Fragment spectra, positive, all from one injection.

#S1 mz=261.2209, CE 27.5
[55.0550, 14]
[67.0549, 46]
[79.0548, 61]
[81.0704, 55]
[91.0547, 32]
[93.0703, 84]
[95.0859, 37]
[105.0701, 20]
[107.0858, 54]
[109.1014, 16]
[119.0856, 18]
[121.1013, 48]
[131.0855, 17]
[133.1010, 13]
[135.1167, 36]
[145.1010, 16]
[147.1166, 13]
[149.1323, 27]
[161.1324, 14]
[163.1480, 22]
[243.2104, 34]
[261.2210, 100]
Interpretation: Composition C18H29O+; not identified further. Estimated probability 1.00.

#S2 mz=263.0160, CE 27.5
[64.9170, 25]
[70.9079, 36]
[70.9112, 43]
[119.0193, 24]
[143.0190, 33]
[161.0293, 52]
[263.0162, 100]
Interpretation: Not annotated.

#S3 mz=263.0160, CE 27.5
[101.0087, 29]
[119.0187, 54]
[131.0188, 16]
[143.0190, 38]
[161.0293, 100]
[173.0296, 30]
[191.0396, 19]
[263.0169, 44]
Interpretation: Unassigned.

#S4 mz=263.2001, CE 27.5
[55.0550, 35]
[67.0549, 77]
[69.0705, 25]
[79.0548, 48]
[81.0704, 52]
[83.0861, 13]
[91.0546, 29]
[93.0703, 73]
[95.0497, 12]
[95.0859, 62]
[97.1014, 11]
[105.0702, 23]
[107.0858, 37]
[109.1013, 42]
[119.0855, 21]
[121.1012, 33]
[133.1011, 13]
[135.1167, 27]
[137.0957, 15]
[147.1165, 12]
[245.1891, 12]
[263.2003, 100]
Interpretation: Peaks explained: 109.1013 C8H13+, 95.0859 C7H11+, 93.0703 C7H9+, 81.0704 C6H9+, 79.0548 C6H7+, 67.0549 C5H7+. Composition C17H27O2+; not identified further. Class: Fatty Acyls. Estimated probability 1.00.

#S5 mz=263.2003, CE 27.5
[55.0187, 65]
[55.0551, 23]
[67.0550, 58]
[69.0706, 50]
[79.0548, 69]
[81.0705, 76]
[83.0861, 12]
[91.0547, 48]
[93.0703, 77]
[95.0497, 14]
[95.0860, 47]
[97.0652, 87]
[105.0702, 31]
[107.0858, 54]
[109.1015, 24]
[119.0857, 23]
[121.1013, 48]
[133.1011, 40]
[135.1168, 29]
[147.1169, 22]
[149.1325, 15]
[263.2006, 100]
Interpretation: Assigned ions: 97.0652 C6H9O+, 93.0703 C7H9+. Composition C17H27O2+; not identified further. Estimated probability 1.00.

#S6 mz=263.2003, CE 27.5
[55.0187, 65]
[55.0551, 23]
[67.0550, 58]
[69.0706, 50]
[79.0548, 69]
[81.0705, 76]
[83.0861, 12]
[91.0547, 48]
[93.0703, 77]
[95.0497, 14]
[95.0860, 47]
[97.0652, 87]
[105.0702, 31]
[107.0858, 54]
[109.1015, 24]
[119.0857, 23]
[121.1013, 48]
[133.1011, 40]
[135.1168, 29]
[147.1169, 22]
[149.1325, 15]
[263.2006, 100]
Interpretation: Main product ions: 97.0652 C6H9O+, 93.0703 C7H9+. Composition C17H27O2+; not identified further. Estimated probability 1.00.

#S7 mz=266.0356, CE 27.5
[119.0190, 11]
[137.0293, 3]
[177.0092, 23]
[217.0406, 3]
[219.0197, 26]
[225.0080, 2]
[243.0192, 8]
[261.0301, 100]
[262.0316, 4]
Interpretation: Unknown.

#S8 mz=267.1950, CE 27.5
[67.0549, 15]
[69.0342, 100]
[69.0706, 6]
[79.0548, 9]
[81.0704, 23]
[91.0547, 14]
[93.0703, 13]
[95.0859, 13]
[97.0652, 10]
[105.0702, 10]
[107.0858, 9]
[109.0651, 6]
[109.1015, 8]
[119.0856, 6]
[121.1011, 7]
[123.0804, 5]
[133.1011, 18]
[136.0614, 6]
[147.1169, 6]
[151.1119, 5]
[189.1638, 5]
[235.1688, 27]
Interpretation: C16H27O3+; most likely C16H26O3 as [M+H]+. No structure assigned. Estimated probability 0.94.

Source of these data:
Source given for the study: Bombax ceiba
Mass spectrometer: Q Exactive
Data set: Reference metabolome of Bombax ceiba, several tissues, redundant spectra removed
